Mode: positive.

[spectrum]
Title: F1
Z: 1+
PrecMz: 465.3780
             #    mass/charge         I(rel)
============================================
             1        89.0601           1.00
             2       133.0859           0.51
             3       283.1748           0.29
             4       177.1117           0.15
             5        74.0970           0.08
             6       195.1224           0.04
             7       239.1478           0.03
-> Likely formula C25H52O7 ([M+H]+, ion C25H53O7+). Likely class: Organooxygen compounds. RT = 13 s.
Possible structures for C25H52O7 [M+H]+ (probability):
  CCCCCCCCCCCCCOCCOCCOCCOCCOCCOCCO 0.18
  CCCCCCCCCCCC(C)OCCOCCOCCOCCOCCOCCO (in silico) 0.09
  not listed 0.73
Annotated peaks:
  283.1748 = C12H27O7+

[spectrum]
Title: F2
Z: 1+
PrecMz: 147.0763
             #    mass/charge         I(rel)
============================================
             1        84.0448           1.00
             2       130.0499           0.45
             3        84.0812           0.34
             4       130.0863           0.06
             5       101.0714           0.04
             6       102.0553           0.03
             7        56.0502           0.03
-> Neutral formula C5H10N2O3 ([M+H]+); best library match Glutamine, SMILES C(=O)(O)C(N)CCC(=N)O. Class: Organic acids and derivatives > Carboxylic acids and derivatives. RT = 19 s.
Annotated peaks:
  56.0502 = C3H6N+ (loss of C2H5NO3)
  84.0448 = C4H6NO+ (loss of CH5NO2)
  101.0714 = C4H9N2O+ (loss of CH2O2)
  102.0553 = C4H8NO2+ (loss of CH3NO)
  130.0499 = C5H8NO3+ (loss of NH3)

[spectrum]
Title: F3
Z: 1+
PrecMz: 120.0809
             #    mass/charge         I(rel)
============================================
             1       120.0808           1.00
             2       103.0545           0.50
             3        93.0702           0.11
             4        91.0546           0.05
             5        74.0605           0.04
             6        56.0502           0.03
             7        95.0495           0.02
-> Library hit: Phenylethanolamine; C8H11NO; [M+H-H2O]+; NCC(O)c1ccccc1. Compound class: Organic nitrogen compounds / Organonitrogen compounds. RT = 22 s.
Annotated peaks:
  91.0546 = C7H7+ benzyl/tropylium
  93.0702 = C7H9+ (loss of HCN)
  103.0545 = C8H7+ (loss of NH3)
  120.0808 = C8H10N+ precursor

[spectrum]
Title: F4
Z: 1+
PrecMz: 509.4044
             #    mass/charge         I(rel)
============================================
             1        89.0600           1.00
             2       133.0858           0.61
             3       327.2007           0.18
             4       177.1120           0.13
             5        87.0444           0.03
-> Likely formula C27H56O8 ([M+H]+, ion C27H57O8+). Likely class: Organooxygen compounds. RT = 13 s.
Possible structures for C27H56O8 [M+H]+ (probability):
  CCCCCCCCCCCCCOCCOCCOCCOCCOCCOCCOCCO 0.17
  CCCCCCCCCCCC(C)OCCOCCOCCOCCOCCOCCOCCO (in silico) 0.08
  CC(C)CCCCCCCCCCOCCOCCOCCOCCOCCOCCOCCO 0.04
  not listed 0.71
Annotated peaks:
  327.2007 = C14H31O8+

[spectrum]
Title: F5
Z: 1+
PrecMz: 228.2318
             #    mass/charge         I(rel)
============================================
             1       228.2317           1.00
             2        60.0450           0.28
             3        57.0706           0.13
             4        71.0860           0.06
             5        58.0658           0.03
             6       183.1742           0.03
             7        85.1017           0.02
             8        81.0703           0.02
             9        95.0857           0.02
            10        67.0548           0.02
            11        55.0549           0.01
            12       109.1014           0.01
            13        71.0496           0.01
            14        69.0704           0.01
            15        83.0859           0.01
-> Ion formula C14H30NO+; adduct and structure open. RT = 2 s.
Annotated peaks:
  55.0549 = C4H7+
  57.0706 = C4H9+
  58.0658 = C3H8N+
  60.0450 = C2H6NO+
  67.0548 = C5H7+
  69.0704 = C5H9+
  71.0496 = C4H7O+
  71.0860 = C5H11+
  81.0703 = C6H9+
  85.1017 = C6H13+
  95.0857 = C7H11+
  109.1014 = C8H13+
  183.1742 = C12H23O+ (loss of C2H7N)
  228.2317 = C14H30NO+ precursor

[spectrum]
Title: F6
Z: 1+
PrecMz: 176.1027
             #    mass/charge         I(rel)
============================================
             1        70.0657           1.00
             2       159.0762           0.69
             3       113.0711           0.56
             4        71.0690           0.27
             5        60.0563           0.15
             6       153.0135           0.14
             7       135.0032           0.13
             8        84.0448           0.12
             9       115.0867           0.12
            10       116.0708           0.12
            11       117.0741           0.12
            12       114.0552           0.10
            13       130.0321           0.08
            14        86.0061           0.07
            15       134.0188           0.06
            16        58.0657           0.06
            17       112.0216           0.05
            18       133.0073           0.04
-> Level 3: C6H13N3O3 | [M+H]+ | Citrulline or isomer | NC(=O)NCCCC(N)C(=O)O. Belongs to Organic acids and derivatives > Carboxylic acids and derivatives. RT = 25 s.
Annotated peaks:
  70.0657 = C4H8N+
  113.0711 = C5H9N2O+ (loss of CH5NO2)
  114.0552 = C5H8NO2+ (loss of CH6N2O)
  115.0867 = C5H11N2O+ (loss of CH3NO2)
  116.0708 = C5H10NO2+ (loss of CH4N2O)
  159.0762 = C6H11N2O3+ (loss of NH3)

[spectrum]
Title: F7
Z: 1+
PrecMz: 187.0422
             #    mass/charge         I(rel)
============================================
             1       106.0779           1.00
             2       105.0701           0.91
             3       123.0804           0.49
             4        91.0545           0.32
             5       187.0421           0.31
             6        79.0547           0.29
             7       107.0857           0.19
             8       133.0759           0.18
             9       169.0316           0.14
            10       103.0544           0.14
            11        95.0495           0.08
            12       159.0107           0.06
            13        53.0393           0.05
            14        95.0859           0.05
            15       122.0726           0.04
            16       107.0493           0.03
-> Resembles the [M+H]+ spectrum of p-Toluenesulfonic acid (Cc1ccc(S(=O)(=O)O)cc1, m/z 173.0267); the precursor differs by +CH2. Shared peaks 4, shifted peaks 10. Ion C8H11O3S+, neutral C8H10O3S. Most simply one more CH2 (methylated form or homolog), position undetermined. The link is tentative. RT = 12 s.
Annotated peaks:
  79.0547 = C6H7+
  91.0545 = C7H7+ (loss of CH4O3S)
  95.0495 = C6H7O+ (loss of C2H4O2S)
  95.0859 = C7H11+ (loss of CO3S)
  105.0701 = C8H9+ (loss of H2O3S)
  106.0779 = C8H10+•
  107.0857 = C8H11+ (loss of SO3)
  123.0804 = C8H11O+ (loss of O2S)
  159.0107 = C6H7O3S+ (loss of C2H4)
  169.0316 = C8H9O2S+ (loss of H2O)
  187.0421 = C8H11O3S+ precursor

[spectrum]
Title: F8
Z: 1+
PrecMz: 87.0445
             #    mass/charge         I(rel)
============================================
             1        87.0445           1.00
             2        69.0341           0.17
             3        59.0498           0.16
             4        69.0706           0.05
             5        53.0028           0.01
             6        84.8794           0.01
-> Likely formula C4H6O2 ([M+H]+, ion C4H7O2+). RT = 3 s.
Annotated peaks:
  53.0028 = C3HO+ (loss of CH6O)
  59.0498 = C3H7O+ (loss of CO)
  69.0341 = C4H5O+ (loss of H2O)
  87.0445 = C4H7O2+ precursor

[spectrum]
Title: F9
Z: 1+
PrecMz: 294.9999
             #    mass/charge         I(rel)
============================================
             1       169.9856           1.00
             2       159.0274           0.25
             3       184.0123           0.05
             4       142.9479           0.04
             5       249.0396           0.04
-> Unknown. RT = 19 s

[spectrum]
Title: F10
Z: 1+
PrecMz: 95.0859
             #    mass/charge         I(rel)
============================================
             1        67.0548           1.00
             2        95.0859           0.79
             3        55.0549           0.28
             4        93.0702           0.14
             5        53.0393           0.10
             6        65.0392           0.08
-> Ion formula C7H11+; adduct and structure open. RT = 2 s.
Annotated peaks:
  53.0393 = C4H5+ (loss of C3H6)
  55.0549 = C4H7+ (loss of C3H4)
  65.0392 = C5H5+ (loss of C2H6)
  67.0548 = C5H7+ (loss of C2H4)
  95.0859 = C7H11+ precursor

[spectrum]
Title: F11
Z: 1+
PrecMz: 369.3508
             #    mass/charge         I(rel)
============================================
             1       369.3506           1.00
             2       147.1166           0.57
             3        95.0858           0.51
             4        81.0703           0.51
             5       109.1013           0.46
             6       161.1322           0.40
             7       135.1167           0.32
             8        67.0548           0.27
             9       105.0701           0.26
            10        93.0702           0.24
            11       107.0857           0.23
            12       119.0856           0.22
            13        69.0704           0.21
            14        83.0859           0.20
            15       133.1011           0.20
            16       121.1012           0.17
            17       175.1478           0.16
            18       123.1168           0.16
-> Ion formula C27H45+; adduct and structure open. Likely class: Steroids and steroid derivatives. RT = 12 s.
Annotated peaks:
  67.0548 = C5H7+
  69.0704 = C5H9+
  81.0703 = C6H9+
  83.0859 = C6H11+
  93.0702 = C7H9+
  95.0858 = C7H11+
  105.0701 = C8H9+
  107.0857 = C8H11+
  109.1013 = C8H13+
  119.0856 = C9H11+
  121.1012 = C9H13+
  123.1168 = C9H15+
  135.1167 = C10H15+
  147.1166 = C11H15+
  161.1322 = C12H17+
  175.1478 = C13H19+
  369.3506 = C27H45+ precursor

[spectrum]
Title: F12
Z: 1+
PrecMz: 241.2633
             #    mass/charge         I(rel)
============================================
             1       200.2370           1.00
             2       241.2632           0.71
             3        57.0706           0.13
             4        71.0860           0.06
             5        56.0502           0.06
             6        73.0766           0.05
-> Ion formula C15H33N2+; adduct and structure open. RT = 1 s.
Annotated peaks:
  56.0502 = C3H6N+
  57.0706 = C4H9+
  71.0860 = C5H11+
  73.0766 = C3H9N2+
  200.2370 = C13H30N+ (loss of C2H3N)
  241.2632 = C15H33N2+ precursor

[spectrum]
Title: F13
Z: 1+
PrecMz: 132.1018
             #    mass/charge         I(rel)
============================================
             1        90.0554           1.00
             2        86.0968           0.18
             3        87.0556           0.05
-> Likely formula C6H13NO2 ([M+H]+, ion C6H14NO2+). Likely class: Carboxylic acids and derivatives. RT = 19 s.
Possible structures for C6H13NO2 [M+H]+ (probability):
  2-(propan-2-ylamino)propanoic acid, CC(C)NC(C)C(=O)O 0.06
  Leucine, CC(C)CC(N)C(=O)O 0.05
  not listed 0.89
Annotated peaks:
  86.0968 = C5H12N+ (loss of CH2O2)
  90.0554 = C3H8NO2+ (loss of C3H6)

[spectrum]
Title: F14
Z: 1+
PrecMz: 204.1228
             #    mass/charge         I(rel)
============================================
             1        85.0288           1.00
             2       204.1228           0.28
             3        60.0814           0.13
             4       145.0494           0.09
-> Ion formula C9H18NO4+; adduct and structure open. Likely class: Carboxylic acids and derivatives. RT = 15 s.
Annotated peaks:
  60.0814 = C3H10N+
  85.0288 = C4H5O2+
  145.0494 = C6H9O4+ (loss of C3H9N)
  204.1228 = C9H18NO4+ precursor

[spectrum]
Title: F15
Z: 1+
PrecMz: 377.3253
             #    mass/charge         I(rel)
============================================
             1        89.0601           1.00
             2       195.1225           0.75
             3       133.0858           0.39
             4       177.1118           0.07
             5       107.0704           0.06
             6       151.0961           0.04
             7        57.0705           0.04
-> Likely formula C21H44O5 ([M+H]+, ion C21H45O5+). Likely class: Organooxygen compounds. RT = 7 s.
Possible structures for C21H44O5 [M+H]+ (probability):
  2-[2-[2-(2-tridecoxyethoxy)ethoxy]ethoxy]ethanol, CCCCCCCCCCCCCOCCOCCOCCOCCO 0.46
  2-[2-[2-[2-(11-methyldodecoxy)ethoxy]ethoxy]ethoxy]ethanol, CC(C)CCCCCCCCCCOCCOCCOCCOCCO 0.03
  not listed 0.51
Annotated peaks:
  57.0705 = C4H9+
  107.0704 = C4H11O3+
  151.0961 = C6H15O4+
  195.1225 = C8H19O5+

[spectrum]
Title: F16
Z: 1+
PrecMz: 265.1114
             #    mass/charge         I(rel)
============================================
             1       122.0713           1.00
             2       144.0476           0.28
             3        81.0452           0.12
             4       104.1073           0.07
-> Ion formula C12H17N4OS+; adduct and structure open. Likely class: Diazines. RT = 18 s.
Annotated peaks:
  81.0452 = C4H5N2+
  122.0713 = C6H8N3+
  144.0476 = C6H10NOS+

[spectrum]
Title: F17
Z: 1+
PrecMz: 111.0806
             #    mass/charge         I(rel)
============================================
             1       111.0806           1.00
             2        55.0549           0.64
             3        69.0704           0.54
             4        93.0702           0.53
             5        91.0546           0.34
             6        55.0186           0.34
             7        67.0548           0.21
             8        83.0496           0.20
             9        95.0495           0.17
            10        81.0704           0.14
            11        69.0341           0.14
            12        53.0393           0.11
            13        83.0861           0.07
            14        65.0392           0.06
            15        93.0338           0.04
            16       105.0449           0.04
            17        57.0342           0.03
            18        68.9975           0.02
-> Likely formula C7H10O ([M+H]+, ion C7H11O+). RT = 3 s.
Annotated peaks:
  53.0393 = C4H5+ (loss of C3H6O)
  55.0186 = C3H3O+ (loss of C4H8)
  55.0549 = C4H7+ (loss of C3H4O)
  57.0342 = C3H5O+ (loss of C4H6)
  65.0392 = C5H5+ (loss of C2H6O)
  67.0548 = C5H7+ (loss of C2H4O)
  69.0341 = C4H5O+ (loss of C3H6)
  69.0704 = C5H9+ (loss of C2H2O)
  81.0704 = C6H9+ (loss of CH2O)
  83.0496 = C5H7O+ (loss of C2H4)
  83.0861 = C6H11+ (loss of CO)
  93.0702 = C7H9+ (loss of H2O)
  95.0495 = C6H7O+ (loss of CH4)
  111.0806 = C7H11O+ precursor

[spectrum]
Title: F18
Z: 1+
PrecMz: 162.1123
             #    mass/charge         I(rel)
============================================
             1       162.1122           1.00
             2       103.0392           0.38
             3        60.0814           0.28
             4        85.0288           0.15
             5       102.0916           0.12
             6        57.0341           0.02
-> Ion formula C7H16NO3+; adduct and structure open. RT = 15 s.
Annotated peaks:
  60.0814 = C3H10N+
  85.0288 = C4H5O2+ (loss of C3H11NO)
  102.0916 = C5H12NO+ (loss of C2H4O2)
  103.0392 = C4H7O3+ (loss of C3H9N)
  162.1122 = C7H16NO3+ precursor

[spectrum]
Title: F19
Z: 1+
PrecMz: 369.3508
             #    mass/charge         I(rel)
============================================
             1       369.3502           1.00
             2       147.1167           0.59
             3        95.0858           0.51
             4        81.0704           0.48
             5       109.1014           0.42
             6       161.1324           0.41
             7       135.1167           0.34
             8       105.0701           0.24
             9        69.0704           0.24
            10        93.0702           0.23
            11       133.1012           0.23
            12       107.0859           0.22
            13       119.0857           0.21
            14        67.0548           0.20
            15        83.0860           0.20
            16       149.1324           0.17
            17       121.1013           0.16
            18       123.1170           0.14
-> Ion formula C27H45+; adduct and structure open. Likely class: Steroids and steroid derivatives. RT = 25 s.
Annotated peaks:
  67.0548 = C5H7+
  69.0704 = C5H9+
  81.0704 = C6H9+
  83.0860 = C6H11+
  93.0702 = C7H9+
  95.0858 = C7H11+
  105.0701 = C8H9+
  107.0859 = C8H11+
  109.1014 = C8H13+
  119.0857 = C9H11+
  121.1013 = C9H13+
  123.1170 = C9H15+
  135.1167 = C10H15+
  147.1167 = C11H15+
  149.1324 = C11H17+
  161.1324 = C12H17+
  369.3502 = C27H45+ precursor

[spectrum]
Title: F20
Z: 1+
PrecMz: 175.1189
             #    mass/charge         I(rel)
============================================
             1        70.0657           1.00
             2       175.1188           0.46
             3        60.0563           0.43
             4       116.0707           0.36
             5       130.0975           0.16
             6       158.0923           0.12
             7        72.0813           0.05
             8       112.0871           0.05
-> [M+H]+, C6H14N4O2, N(CCCC(N)C(=O)O)C(=N)N, Arginine [level 2]. (Organic acids and derivatives > Carboxylic acids and derivatives). RT = 21 s.
Annotated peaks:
  70.0657 = C4H8N+
  72.0813 = C4H10N+
  112.0871 = C5H10N3+ (loss of CH5NO2)
  116.0707 = C5H10NO2+ (*CCCC(N)C(=O)O)
  130.0975 = C5H12N3O+ (loss of CH3NO)
  158.0923 = C6H12N3O2+ (loss of NH3)
  175.1188 = C6H15N4O2+ precursor

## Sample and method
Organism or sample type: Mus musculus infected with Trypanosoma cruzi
Instrument: q-exactive plus
Material: left ventricle, outer wall
Treatment: Trypanosoma cruzi infection
Health: chronic Chagas disease
Data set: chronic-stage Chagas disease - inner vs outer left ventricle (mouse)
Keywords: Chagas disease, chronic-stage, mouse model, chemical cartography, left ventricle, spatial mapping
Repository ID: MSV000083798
